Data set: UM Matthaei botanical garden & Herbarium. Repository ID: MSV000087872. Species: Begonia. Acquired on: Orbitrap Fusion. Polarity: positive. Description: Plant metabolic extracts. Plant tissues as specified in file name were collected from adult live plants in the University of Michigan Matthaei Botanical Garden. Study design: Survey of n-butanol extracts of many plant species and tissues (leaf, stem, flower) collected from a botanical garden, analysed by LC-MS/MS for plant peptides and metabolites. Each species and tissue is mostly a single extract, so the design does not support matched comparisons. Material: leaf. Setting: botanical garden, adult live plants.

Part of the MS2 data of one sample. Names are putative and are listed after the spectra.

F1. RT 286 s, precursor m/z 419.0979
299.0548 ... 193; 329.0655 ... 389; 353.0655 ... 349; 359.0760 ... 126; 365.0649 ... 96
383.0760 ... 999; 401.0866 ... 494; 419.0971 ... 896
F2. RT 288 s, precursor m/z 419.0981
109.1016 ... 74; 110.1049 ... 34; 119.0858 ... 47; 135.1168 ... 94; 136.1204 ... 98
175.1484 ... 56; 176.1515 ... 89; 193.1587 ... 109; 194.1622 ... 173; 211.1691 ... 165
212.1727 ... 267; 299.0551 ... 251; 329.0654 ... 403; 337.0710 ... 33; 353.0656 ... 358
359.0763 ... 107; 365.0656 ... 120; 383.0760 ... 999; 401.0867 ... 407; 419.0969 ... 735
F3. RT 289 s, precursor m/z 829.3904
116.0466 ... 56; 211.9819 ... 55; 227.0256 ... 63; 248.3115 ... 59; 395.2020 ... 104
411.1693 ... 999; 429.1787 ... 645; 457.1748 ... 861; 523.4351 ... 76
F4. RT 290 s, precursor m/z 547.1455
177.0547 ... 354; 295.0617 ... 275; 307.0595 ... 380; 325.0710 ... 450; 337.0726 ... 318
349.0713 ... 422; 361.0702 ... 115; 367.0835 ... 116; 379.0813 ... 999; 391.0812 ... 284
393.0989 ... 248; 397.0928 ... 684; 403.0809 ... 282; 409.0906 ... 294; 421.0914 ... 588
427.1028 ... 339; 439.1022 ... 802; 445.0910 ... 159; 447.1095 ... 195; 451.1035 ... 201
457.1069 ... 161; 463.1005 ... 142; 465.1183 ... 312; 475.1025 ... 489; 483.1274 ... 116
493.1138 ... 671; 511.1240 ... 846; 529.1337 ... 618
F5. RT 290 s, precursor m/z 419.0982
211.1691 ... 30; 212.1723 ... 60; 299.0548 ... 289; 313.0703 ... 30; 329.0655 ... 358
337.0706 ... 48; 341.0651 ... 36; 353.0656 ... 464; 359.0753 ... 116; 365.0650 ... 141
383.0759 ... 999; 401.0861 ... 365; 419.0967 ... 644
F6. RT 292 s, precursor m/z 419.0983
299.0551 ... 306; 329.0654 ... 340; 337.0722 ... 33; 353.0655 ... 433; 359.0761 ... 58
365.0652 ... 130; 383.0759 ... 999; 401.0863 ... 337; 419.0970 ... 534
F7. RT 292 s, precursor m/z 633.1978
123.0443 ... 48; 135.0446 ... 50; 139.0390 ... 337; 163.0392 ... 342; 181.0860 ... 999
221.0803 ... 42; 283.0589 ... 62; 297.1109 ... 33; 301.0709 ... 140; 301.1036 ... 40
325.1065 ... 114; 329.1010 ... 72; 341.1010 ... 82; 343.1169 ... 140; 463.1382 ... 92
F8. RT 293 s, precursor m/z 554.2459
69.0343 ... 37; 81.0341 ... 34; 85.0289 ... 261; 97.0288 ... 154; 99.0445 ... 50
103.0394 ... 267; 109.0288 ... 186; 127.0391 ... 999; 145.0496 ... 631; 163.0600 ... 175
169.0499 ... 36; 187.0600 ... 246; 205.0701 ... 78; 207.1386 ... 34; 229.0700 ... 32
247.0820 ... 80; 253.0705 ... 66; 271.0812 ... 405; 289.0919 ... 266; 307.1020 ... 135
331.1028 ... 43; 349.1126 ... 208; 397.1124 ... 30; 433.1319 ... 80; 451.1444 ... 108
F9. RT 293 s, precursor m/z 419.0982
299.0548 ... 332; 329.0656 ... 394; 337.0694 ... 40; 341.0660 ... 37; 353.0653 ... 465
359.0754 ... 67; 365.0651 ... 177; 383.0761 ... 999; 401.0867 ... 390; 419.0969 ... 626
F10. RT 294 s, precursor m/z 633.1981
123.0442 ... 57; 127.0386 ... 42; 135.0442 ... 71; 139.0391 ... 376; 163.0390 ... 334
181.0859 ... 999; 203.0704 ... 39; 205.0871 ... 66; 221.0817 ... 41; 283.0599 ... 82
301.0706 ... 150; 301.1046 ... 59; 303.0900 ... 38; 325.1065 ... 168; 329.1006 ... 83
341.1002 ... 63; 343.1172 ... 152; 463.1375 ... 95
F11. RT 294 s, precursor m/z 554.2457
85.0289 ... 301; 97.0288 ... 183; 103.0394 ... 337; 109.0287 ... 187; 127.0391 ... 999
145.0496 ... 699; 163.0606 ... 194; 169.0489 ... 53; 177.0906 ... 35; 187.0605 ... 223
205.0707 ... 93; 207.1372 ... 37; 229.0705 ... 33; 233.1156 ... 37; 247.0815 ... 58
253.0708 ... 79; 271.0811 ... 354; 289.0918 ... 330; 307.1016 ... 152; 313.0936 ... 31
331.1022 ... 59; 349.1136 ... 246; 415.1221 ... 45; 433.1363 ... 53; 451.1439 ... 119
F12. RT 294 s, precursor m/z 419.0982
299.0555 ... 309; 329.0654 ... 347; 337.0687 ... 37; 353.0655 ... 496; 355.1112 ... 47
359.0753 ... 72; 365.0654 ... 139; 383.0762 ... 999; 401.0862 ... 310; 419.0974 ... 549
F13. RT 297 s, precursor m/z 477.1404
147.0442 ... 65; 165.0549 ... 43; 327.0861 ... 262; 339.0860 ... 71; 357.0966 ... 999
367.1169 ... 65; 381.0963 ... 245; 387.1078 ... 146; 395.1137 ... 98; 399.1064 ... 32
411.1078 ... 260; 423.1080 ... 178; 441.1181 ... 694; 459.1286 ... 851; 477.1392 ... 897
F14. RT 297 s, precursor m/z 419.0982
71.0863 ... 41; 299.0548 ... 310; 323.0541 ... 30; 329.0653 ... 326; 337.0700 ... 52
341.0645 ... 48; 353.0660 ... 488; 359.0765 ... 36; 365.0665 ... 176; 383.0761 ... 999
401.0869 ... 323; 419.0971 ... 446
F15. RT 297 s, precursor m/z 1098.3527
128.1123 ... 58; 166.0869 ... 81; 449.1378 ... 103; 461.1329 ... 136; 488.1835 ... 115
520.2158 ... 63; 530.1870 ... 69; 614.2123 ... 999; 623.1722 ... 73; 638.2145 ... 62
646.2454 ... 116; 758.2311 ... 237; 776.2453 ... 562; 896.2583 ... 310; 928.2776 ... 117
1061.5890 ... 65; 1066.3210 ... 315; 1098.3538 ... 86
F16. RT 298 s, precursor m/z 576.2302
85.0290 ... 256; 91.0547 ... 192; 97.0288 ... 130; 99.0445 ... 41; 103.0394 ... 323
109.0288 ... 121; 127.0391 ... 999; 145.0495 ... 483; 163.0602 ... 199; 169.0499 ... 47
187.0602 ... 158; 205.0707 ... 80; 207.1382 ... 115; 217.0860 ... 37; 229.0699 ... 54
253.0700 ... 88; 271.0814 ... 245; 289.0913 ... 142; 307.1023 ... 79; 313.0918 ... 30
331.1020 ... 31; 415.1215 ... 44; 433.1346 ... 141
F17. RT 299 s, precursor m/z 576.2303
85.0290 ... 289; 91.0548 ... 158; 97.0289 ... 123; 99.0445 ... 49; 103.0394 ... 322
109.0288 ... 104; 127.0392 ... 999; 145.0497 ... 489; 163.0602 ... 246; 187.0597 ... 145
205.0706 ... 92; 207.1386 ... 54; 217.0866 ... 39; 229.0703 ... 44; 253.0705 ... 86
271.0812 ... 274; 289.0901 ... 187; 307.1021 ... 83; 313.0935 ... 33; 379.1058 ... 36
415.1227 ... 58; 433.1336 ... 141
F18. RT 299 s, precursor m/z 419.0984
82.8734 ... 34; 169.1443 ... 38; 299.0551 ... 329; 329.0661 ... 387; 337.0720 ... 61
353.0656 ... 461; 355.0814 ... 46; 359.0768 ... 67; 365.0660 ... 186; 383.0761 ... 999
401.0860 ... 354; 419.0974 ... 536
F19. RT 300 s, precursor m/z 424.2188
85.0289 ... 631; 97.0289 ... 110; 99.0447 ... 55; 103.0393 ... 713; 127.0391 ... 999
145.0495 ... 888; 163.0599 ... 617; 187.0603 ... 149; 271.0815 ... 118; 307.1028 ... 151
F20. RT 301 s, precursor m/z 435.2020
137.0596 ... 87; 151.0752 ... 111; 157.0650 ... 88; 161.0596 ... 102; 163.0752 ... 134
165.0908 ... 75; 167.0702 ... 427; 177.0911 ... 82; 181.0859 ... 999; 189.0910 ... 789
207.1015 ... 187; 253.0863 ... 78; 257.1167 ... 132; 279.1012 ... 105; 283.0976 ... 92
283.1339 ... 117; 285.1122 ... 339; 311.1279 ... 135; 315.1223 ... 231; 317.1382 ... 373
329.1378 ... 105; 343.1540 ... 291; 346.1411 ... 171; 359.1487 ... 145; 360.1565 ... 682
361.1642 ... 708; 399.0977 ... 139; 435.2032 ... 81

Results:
F1 (419.0979): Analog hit: 2'-Hydroxygenistein 8-C-glucoside | O=c1c(-c2ccc(O)cc2O)coc2c(C3OC(CO)C(O)C(O)C3O)c(O)cc(O)c12 | [M+H]+ | delta -30.0106 | -CH2O. So [M+H]+ of C20H18O10. Treat the relationship as a lead only.
Assigned peaks: 419.0971 = C20H19O10+ precursor | 401.0866 = C20H17O9+ (H2O lost) | 383.0760 = C20H15O8+ (2 H2O lost) | 365.0649 = C20H13O7+ (3 H2O lost) | 359.0760 = C18H15O8+ (C2H4O2 lost) | 353.0655 = C19H13O7+ (CH6O3 lost) | 329.0655 = C17H13O7+ (C3H6O3 lost) | 299.0548 = C16H11O6+ (C4H8O4 lost)
F2 (419.0981): Composition C20H19O10+; not identified further. Class: Flavonoids.
Assigned peaks: 419.0969 = C20H19O10+ precursor | 401.0867 = C20H17O9+ (H2O lost) | 383.0760 = C20H15O8+ (2 H2O lost) | 365.0656 = C20H13O7+ (3 H2O lost) | 359.0763 = C18H15O8+ (C2H4O2 lost) | 353.0656 = C19H13O7+ (CH6O3 lost) | 329.0654 = C17H13O7+ (C3H6O3 lost) | 299.0551 = C16H11O6+ (C4H8O4 lost) | 119.0858 = C9H11+ | 109.1016 = C8H13+
F3 (829.3904): No confident match or formula.
F4 (547.1455): Composition C26H27O13+; not identified further. Class: Flavonoids.
Assigned peaks: 529.1337 = C26H25O12+ (H2O lost) | 511.1240 = C26H23O11+ (2 H2O lost) | 493.1138 = C26H21O10+ (3 H2O lost) | 483.1274 = C25H23O10+ (CH2O2 + H2O lost) | 475.1025 = C26H19O9+ (H8O4 lost) | 465.1183 = C25H21O9+ (CH6O4 lost) | 451.1035 = C24H19O9+ (C2H8O4 lost) | 447.1095 = C25H19O8+ (CH8O5 lost) | 445.0910 = C25H17O8+ (CH10O5 lost) | 439.1022 = C23H19O9+ (C3H8O4 lost) | 427.1028 = C22H19O9+ (C4H8O4 lost) | 421.0914 = C23H17O8+ (C3H10O5 lost) | 403.0809 = C23H15O7+ (C3H12O6 lost) | 397.0928 = C21H17O8+ (C5H10O5 lost) | 393.0989 = C22H17O7+ (C4H10O6 lost) | 379.0813 = C21H15O7+ (C5H12O6 lost) | 367.0835 = C20H15O7+ (C6H12O6 lost) | 349.0713 = C20H13O6+ (C6H14O7 lost) | 337.0726 = C19H13O6+ | 325.0710 = C18H13O6+ | 307.0595 = C18H11O5+ | 295.0617 = C17H11O5+ | 177.0547 = C10H9O3+
F5 (419.0982): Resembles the [M+H]+ spectrum of 2'-Hydroxygenistein 8-C-glucoside (O=c1c(-c2ccc(O)cc2O)coc2c(C3OC(CO)C(O)C(O)C3O)c(O)cc(O)c12, m/z 449.1078); the precursor differs by -CH2O. Ion C20H19O10+, neutral C20H18O10. The link is tentative.
Assigned peaks: 419.0967 = C20H19O10+ precursor | 401.0861 = C20H17O9+ (H2O lost) | 383.0759 = C20H15O8+ (2 H2O lost) | 365.0650 = C20H13O7+ (3 H2O lost) | 359.0753 = C18H15O8+ (C2H4O2 lost) | 353.0656 = C19H13O7+ (CH6O3 lost) | 341.0651 = C18H13O7+ (C2H6O3 lost) | 337.0706 = C19H13O6+ (CH6O4 lost) | 329.0655 = C17H13O7+ (C3H6O3 lost) | 299.0548 = C16H11O6+ (C4H8O4 lost)
F6 (419.0983): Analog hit: 2'-Hydroxygenistein 8-C-glucoside | O=c1c(-c2ccc(O)cc2O)coc2c(C3OC(CO)C(O)C(O)C3O)c(O)cc(O)c12 | [M+H]+ | delta -30.0106 | -CH2O. That gives C20H18O10 ([M+H]+). The scaffold is a hypothesis.
Assigned peaks: 419.0970 = C20H19O10+ precursor | 401.0863 = C20H17O9+ (H2O lost) | 383.0759 = C20H15O8+ (2 H2O lost) | 365.0652 = C20H13O7+ (3 H2O lost) | 359.0761 = C18H15O8+ (C2H4O2 lost) | 353.0655 = C19H13O7+ (CH6O3 lost) | 337.0722 = C19H13O6+ (CH6O4 lost) | 329.0654 = C17H13O7+ (C3H6O3 lost) | 299.0551 = C16H11O6+ (C4H8O4 lost)
F7 (633.1978): Likely formula C34H32O12 ([M+H]+, ion C34H33O12+).
Assigned peaks: 463.1382 = C26H23O8+ (C8H10O4 lost) | 343.1169 = C19H19O6+ | 325.1065 = C19H17O5+ | 301.1036 = C24H13+ | 301.0709 = C16H13O6+ | 221.0803 = C12H13O4+ | 181.0860 = C10H13O3+ | 163.0392 = C9H7O3+ | 139.0390 = C7H7O3+ | 135.0446 = C8H7O2+ | 123.0443 = C7H7O2+
F8 (554.2459): Likely formula C23H36O14 ([M+NH4]+, ion C23H40NO14+).
Assigned peaks: 451.1444 = C18H27O13+ (C5H13NO lost) | 349.1126 = C14H21O10+ | 331.1028 = C14H19O9+ | 307.1020 = C12H19O9+ | 289.0919 = C12H17O8+ | 271.0812 = C12H15O7+ | 253.0705 = C12H13O6+ | 247.0820 = C10H15O7+ | 187.0600 = C8H11O5+ | 163.0600 = C6H11O5+ | 145.0496 = C6H9O4+ | 127.0391 = C6H7O3+ | 109.0288 = C6H5O2+ | 103.0394 = C4H7O3+ | 99.0445 = C5H7O2+ | 97.0288 = C5H5O2+ | 85.0289 = C4H5O2+
F9 (419.0982): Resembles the [M+H]+ spectrum of 2'-Hydroxygenistein 8-C-glucoside (O=c1c(-c2ccc(O)cc2O)coc2c(C3OC(CO)C(O)C(O)C3O)c(O)cc(O)c12, m/z 449.1078); the precursor differs by -CH2O. Ion C20H19O10+, neutral C20H18O10. Treat the relationship as a lead only.
Assigned peaks: 419.0969 = C20H19O10+ precursor | 401.0867 = C20H17O9+ (H2O lost) | 383.0761 = C20H15O8+ (2 H2O lost) | 365.0651 = C20H13O7+ (3 H2O lost) | 359.0754 = C18H15O8+ (C2H4O2 lost) | 353.0653 = C19H13O7+ (CH6O3 lost) | 341.0660 = C18H13O7+ (C2H6O3 lost) | 329.0656 = C17H13O7+ (C3H6O3 lost) | 299.0548 = C16H11O6+ (C4H8O4 lost)
F10 (633.1981): Likely formula C34H32O12 ([M+H]+, ion C34H33O12+).
Assigned peaks: 343.1172 = C19H19O6+ | 325.1065 = C19H17O5+ | 301.0706 = C16H13O6+ | 283.0599 = C16H11O5+ | 221.0817 = C12H13O4+ | 205.0871 = C12H13O3+ | 181.0859 = C10H13O3+ | 163.0390 = C9H7O3+ | 139.0391 = C7H7O3+ | 135.0442 = C8H7O2+ | 127.0386 = C6H7O3+ | 123.0442 = C7H7O2+
F11 (554.2457): Likely formula C23H36O14 ([M+NH4]+, ion C23H40NO14+).
Assigned peaks: 451.1439 = C18H27O13+ (C5H13NO lost) | 349.1136 = C14H21O10+ | 331.1022 = C14H19O9+ | 307.1016 = C12H19O9+ | 289.0918 = C12H17O8+ | 271.0811 = C12H15O7+ | 253.0708 = C12H13O6+ | 247.0815 = C10H15O7+ | 205.0707 = C8H13O6+ | 187.0605 = C8H11O5+ | 163.0606 = C6H11O5+ | 145.0496 = C6H9O4+ | 127.0391 = C6H7O3+ | 109.0287 = C6H5O2+ | 103.0394 = C4H7O3+ | 97.0288 = C5H5O2+ | 85.0289 = C4H5O2+
F12 (419.0982): Level 3: related to the [M+H]+ ion of 2'-Hydroxygenistein 8-C-glucoside, O=c1c(-c2ccc(O)cc2O)coc2c(C3OC(CO)C(O)C(O)C3O)c(O)cc(O)c12, with -CH2O (-30.0106 Da). So [M+H]+ of C20H18O10. The formula is firmer than the structure.
Assigned peaks: 419.0974 = C20H19O10+ precursor | 401.0862 = C20H17O9+ (H2O lost) | 383.0762 = C20H15O8+ (2 H2O lost) | 365.0654 = C20H13O7+ (3 H2O lost) | 359.0753 = C18H15O8+ (C2H4O2 lost) | 353.0655 = C19H13O7+ (CH6O3 lost) | 329.0654 = C17H13O7+ (C3H6O3 lost) | 299.0555 = C16H11O6+ (C4H8O4 lost)
F13 (477.1404): Composition C23H25O11+; not identified further.
Assigned peaks: 477.1392 = C23H25O11+ precursor | 459.1286 = C23H23O10+ (H2O lost) | 441.1181 = C23H21O9+ (2 H2O lost) | 423.1080 = C23H19O8+ (3 H2O lost) | 411.1078 = C22H19O8+ (CH6O3 lost) | 395.1137 = C22H19O7+ (CH6O4 lost) | 387.1078 = C20H19O8+ (C3H6O3 lost) | 381.0963 = C21H17O7+ (C2H8O4 lost) | 367.1169 = C21H19O6+ (C2H6O5 lost) | 357.0966 = C19H17O7+ (C4H8O4 lost) | 339.0860 = C19H15O6+ (C4H10O5 lost) | 327.0861 = C18H15O6+ (C5H10O5 lost) | 165.0549 = C9H9O3+ | 147.0442 = C9H7O2+
F14 (419.0982): Level 3: related to the [M+H]+ ion of 2'-Hydroxygenistein 8-C-glucoside, O=c1c(-c2ccc(O)cc2O)coc2c(C3OC(CO)C(O)C(O)C3O)c(O)cc(O)c12, with -CH2O (-30.0106 Da). Ion C20H19O10+, neutral C20H18O10. The link is tentative.
Assigned peaks: 419.0971 = C20H19O10+ precursor | 401.0869 = C20H17O9+ (H2O lost) | 383.0761 = C20H15O8+ (2 H2O lost) | 365.0665 = C20H13O7+ (3 H2O lost) | 359.0765 = C18H15O8+ (C2H4O2 lost) | 353.0660 = C19H13O7+ (CH6O3 lost) | 337.0700 = C19H13O6+ (CH6O4 lost) | 329.0653 = C17H13O7+ (C3H6O3 lost) | 299.0548 = C16H11O6+ (C4H8O4 lost)
F15 (1098.3527): Unassigned.
F16 (576.2302): Likely formula C25H34O14 ([M+NH4]+, ion C25H38NO14+). Class: Saccharolipids.
Assigned peaks: 433.1346 = C18H25O12+ (C7H13NO2 lost) | 307.1023 = C12H19O9+ | 289.0913 = C12H17O8+ | 271.0814 = C12H15O7+ | 253.0700 = C12H13O6+ | 207.1382 = C13H19O2+ | 205.0707 = C8H13O6+ | 187.0602 = C8H11O5+ | 169.0499 = C8H9O4+ | 163.0602 = C6H11O5+ | 145.0495 = C6H9O4+ | 127.0391 = C6H7O3+ | 109.0288 = C6H5O2+ | 103.0394 = C4H7O3+ | 99.0445 = C5H7O2+ | 97.0288 = C5H5O2+ | 91.0547 = C7H7+ | 85.0290 = C4H5O2+
F17 (576.2303): Likely formula C25H34O14 ([M+NH4]+, ion C25H38NO14+). Class: Saccharolipids.
Assigned peaks: 433.1336 = C18H25O12+ (C7H13NO2 lost) | 415.1227 = C18H23O11+ (C7H15NO3 lost) | 307.1021 = C12H19O9+ | 271.0812 = C12H15O7+ | 253.0705 = C12H13O6+ | 229.0703 = C10H13O6+ | 207.1386 = C13H19O2+ | 205.0706 = C8H13O6+ | 187.0597 = C8H11O5+ | 163.0602 = C6H11O5+ | 145.0497 = C6H9O4+ | 127.0392 = C6H7O3+ | 109.0288 = C6H5O2+ | 103.0394 = C4H7O3+ | 99.0445 = C5H7O2+ | 97.0289 = C5H5O2+ | 91.0548 = C7H7+ | 85.0290 = C4H5O2+
F18 (419.0984): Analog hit: 2'-Hydroxygenistein 8-C-glucoside | O=c1c(-c2ccc(O)cc2O)coc2c(C3OC(CO)C(O)C(O)C3O)c(O)cc(O)c12 | [M+H]+ | delta -30.0106 | -CH2O. Likely C20H18O10, observed as [M+H]+. The scaffold is a hypothesis.
Assigned peaks: 419.0974 = C20H19O10+ precursor | 401.0860 = C20H17O9+ (H2O lost) | 383.0761 = C20H15O8+ (2 H2O lost) | 365.0660 = C20H13O7+ (3 H2O lost) | 359.0768 = C18H15O8+ (C2H4O2 lost) | 355.0814 = C19H15O7+ (CH2O2 + H2O lost) | 353.0656 = C19H13O7+ (CH6O3 lost) | 337.0720 = C19H13O6+ (CH6O4 lost) | 329.0661 = C17H13O7+ (C3H6O3 lost) | 299.0551 = C16H11O6+ (C4H8O4 lost)
F19 (424.2188): Likely formula C18H30O10 ([M+NH4]+, ion C18H34NO10+). Class: Saccharolipids.
Assigned peaks: 307.1028 = C12H19O9+ (C6H15NO lost) | 187.0603 = C8H11O5+ | 163.0599 = C6H11O5+ | 145.0495 = C6H9O4+ | 127.0391 = C6H7O3+ | 103.0393 = C4H7O3+ | 99.0447 = C5H7O2+ | 97.0289 = C5H5O2+ | 85.0289 = C4H5O2+
Structure candidates for C18H30O10 [M+NH4]+, most likely first: CCC=CCCOC1OC(COC(=O)CC(C)(O)CC(=O)O)C(O)C(O)C1O (in silico) (16%) | not listed (84%)
F20 (435.2020): Composition C23H31O8+; not identified further.
Assigned peaks: 435.2032 = C23H31O8+ precursor | 361.1642 = C20H25O6+ (C3H6O2 lost) | 360.1565 = C20H24O6+• | 359.1487 = C20H23O6+ (C3H8O2 lost) | 346.1411 = C19H22O6+• | 343.1540 = C20H23O5+ (C3H8O3 lost) | 329.1378 = C19H21O5+ (C4H10O3 lost) | 317.1382 = C18H21O5+ (C5H10O3 lost) | 315.1223 = C18H19O5+ (C5H12O3 lost) | 285.1122 = C17H17O4+ (C6H14O4 lost) | 283.1339 = C18H19O3+ (C5H12O5 lost) | 257.1167 = C16H17O3+ (C7H14O5 lost) | 207.1015 = C12H15O3+ | 189.0910 = C12H13O2+ | 181.0859 = C10H13O3+ | 177.0911 = C11H13O2+ | 167.0702 = C9H11O3+ | 165.0908 = C10H13O2+ | 163.0752 = C10H11O2+ | 161.0596 = C10H9O2+ | 157.0650 = C11H9O+ | 151.0752 = C9H11O2+ | 137.0596 = C8H9O2+
